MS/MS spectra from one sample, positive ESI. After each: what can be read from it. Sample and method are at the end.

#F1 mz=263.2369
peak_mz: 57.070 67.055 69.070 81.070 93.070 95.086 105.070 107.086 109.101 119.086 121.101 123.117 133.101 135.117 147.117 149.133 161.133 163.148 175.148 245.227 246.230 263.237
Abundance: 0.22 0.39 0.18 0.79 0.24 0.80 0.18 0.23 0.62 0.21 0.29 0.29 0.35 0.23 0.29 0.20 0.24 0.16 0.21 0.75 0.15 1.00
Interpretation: The ion is C18H31O+. Class: Fatty Acyls. tR 229 s.
Fragment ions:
263.237 C18H31O+ precursor
245.227 C18H29+ loss of H2O
175.148 C13H19+ loss of C5H12O
163.148 C12H19+ loss of C6H12O
161.133 C12H17+ loss of C6H14O
149.133 C11H17+ loss of C7H14O
147.117 C11H15+ loss of C7H16O
135.117 C10H15+ loss of C8H16O
123.117 C9H15+ loss of C9H16O
119.086 C9H11+ loss of C9H20O
109.101 C8H13+ loss of C10H18O
107.086 C8H11+ loss of C10H20O
105.070 C8H9+ loss of C10H22O
95.086 C7H11+ loss of C11H20O
93.070 C7H9+ loss of C11H22O
81.070 C6H9+ loss of C12H22O
69.070 C5H9+ loss of C13H22O
67.055 C5H7+ loss of C13H24O
57.070 C4H9+

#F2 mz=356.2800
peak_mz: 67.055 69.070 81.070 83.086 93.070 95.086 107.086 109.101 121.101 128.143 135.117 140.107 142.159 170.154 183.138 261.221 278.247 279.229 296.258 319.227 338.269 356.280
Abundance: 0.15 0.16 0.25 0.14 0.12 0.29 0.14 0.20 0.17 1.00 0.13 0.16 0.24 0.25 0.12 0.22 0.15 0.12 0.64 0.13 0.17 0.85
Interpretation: C20H38NO4+; most likely C20H37NO4 as [M+H]+. No structure assigned. tR 232 s.
Fragment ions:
356.280 C20H38NO4+ precursor
338.269 C20H36NO3+ loss of H2O
296.258 C18H34NO2+ loss of C2H4O2
278.247 C18H32NO+ loss of C2H6O3
261.221 C18H29O+ loss of C2H9NO3
183.138 C11H19O2+ loss of C9H19NO2
170.154 C10H20NO+ loss of C10H18O3
142.159 C9H20N+
140.107 C8H14NO+
135.117 C10H15+
128.143 C8H18N+
109.101 C8H13+
107.086 C8H11+
95.086 C7H11+
93.070 C7H9+
83.086 C6H11+
81.070 C6H9+
69.070 C5H9+
67.055 C5H7+

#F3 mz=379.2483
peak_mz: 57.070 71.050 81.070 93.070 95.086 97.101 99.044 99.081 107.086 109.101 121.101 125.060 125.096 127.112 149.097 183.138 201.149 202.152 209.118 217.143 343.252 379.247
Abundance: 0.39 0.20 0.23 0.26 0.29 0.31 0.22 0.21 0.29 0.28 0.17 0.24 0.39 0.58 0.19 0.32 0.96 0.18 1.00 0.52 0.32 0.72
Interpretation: The ion is C22H35O5+. tR 224 s.
Fragment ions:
379.247 C22H35O5+ precursor
217.143 C11H21O4+ loss of C11H14O
209.118 C12H17O3+ loss of C10H18O2
201.149 C11H21O3+ loss of C11H14O2
183.138 C11H19O2+ loss of C11H16O3
127.112 C8H15O+
125.060 C7H9O2+
109.101 C8H13+
107.086 C8H11+
99.081 C6H11O+
99.044 C5H7O2+
97.101 C7H13+
95.086 C7H11+
93.070 C7H9+
81.070 C6H9+
71.050 C4H7O+
57.070 C4H9+

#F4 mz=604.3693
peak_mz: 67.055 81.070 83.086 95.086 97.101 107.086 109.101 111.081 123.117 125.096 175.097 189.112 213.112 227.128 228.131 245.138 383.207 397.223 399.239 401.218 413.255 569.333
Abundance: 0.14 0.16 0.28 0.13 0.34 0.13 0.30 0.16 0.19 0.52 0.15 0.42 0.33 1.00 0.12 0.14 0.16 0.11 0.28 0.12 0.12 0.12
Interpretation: C30H54NO11+; most likely C30H50O11 as [M+NH4]+. No structure assigned. Class: Glycerolipids. tR 224 s.
Fragment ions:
569.333 C30H49O10+ loss of H2O + NH3
413.255 C22H37O7+ loss of C8H17NO4
401.218 C20H33O8+
399.239 C21H35O7+
397.223 C21H33O7+
383.207 C20H31O7+
245.138 C12H21O5+
227.128 C12H19O4+
213.112 C11H17O4+
189.112 C9H17O4+
175.097 C8H15O4+
123.117 C9H15+
111.081 C7H11O+
109.101 C8H13+
107.086 C8H11+
97.101 C7H13+
95.086 C7H11+
83.086 C6H11+
81.070 C6H9+
67.055 C5H7+

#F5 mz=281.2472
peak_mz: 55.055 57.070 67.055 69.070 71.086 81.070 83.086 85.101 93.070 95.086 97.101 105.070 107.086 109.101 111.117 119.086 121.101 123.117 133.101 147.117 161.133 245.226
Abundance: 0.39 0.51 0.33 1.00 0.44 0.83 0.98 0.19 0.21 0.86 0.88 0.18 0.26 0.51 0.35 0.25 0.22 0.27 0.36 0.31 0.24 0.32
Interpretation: The ion is C18H33O2+. Class: Fatty Acyls. tR 228 s.
Fragment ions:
245.226 C18H29+ loss of 2 H2O
147.117 C11H15+ loss of C7H18O2
123.117 C9H15+ loss of C9H18O2
119.086 C9H11+ loss of C9H22O2
111.117 C8H15+ loss of C10H18O2
109.101 C8H13+ loss of C10H20O2
107.086 C8H11+ loss of C10H22O2
105.070 C8H9+ loss of C10H24O2
97.101 C7H13+ loss of C11H20O2
95.086 C7H11+ loss of C11H22O2
93.070 C7H9+ loss of C11H24O2
85.101 C6H13+ loss of C12H20O2
83.086 C6H11+ loss of C12H22O2
81.070 C6H9+
71.086 C5H11+
69.070 C5H9+
67.055 C5H7+
57.070 C4H9+
55.055 C4H7+

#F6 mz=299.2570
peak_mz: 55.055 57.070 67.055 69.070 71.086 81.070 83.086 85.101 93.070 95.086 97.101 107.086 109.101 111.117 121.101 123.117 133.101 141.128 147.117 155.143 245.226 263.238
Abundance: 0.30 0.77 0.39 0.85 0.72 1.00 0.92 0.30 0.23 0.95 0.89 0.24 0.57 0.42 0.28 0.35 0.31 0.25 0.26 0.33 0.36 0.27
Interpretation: The ion is C18H35O3+. Class: Fatty Acyls. tR 228 s.
Fragment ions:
263.238 C18H31O+ loss of 2 H2O
245.226 C18H29+ loss of 3 H2O
155.143 C10H19O+ loss of C8H16O2
147.117 C11H15+ loss of C7H20O3
141.128 C9H17O+ loss of C9H18O2
123.117 C9H15+ loss of C9H20O3
111.117 C8H15+ loss of C10H20O3
109.101 C8H13+ loss of C10H22O3
107.086 C8H11+ loss of C10H24O3
97.101 C7H13+
95.086 C7H11+
93.070 C7H9+
85.101 C6H13+
83.086 C6H11+
81.070 C6H9+
71.086 C5H11+
69.070 C5H9+
67.055 C5H7+
57.070 C4H9+
55.055 C4H7+

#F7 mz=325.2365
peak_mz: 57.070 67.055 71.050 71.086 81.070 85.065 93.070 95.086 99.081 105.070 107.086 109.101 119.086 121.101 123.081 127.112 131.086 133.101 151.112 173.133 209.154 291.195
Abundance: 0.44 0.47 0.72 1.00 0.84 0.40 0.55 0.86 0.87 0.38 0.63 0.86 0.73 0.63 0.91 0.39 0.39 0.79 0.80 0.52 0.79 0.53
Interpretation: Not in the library, but it fragments like FA 18:3;O offset by +30.0106 = +CH2O. Likely C19H32O4, observed as [M+H]+. The scaffold is a hypothesis. tR 230 s.
Fragment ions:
209.154 C13H21O2+ loss of C6H12O2
151.112 C10H15O+ loss of C9H18O3
131.086 C10H11+ loss of C9H22O4
127.112 C8H15O+ loss of C11H18O3
119.086 C9H11+
109.101 C8H13+
107.086 C8H11+
105.070 C8H9+
99.081 C6H11O+
95.086 C7H11+
93.070 C7H9+
85.065 C5H9O+
81.070 C6H9+
71.086 C5H11+
71.050 C4H7O+
67.055 C5H7+
57.070 C4H9+

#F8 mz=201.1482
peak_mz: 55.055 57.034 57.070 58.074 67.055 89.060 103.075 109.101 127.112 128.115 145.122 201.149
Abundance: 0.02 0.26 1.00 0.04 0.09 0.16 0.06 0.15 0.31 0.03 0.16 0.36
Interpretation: The ion is C11H21O3+. tR 227 s.
Fragment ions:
201.149 C11H21O3+ precursor
145.122 C8H17O2+ loss of C3H4O
127.112 C8H15O+ loss of C3H6O2
109.101 C8H13+ loss of C3H8O3
103.075 C5H11O2+ loss of C6H10O
67.055 C5H7+ loss of C6H14O3
57.070 C4H9+ loss of C7H12O3
57.034 C3H5O+ loss of C8H16O2

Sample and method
Sample origin: Homo sapiens
Instrument: Q Exactive
Study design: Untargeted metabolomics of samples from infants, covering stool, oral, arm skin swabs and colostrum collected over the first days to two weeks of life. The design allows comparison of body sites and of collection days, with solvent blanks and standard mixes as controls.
Sample: time: day 3; extract: ethanol-water (9:1); material: colostrum; method: C18 reverse phase, positive ESI, Q Exactive
MassIVE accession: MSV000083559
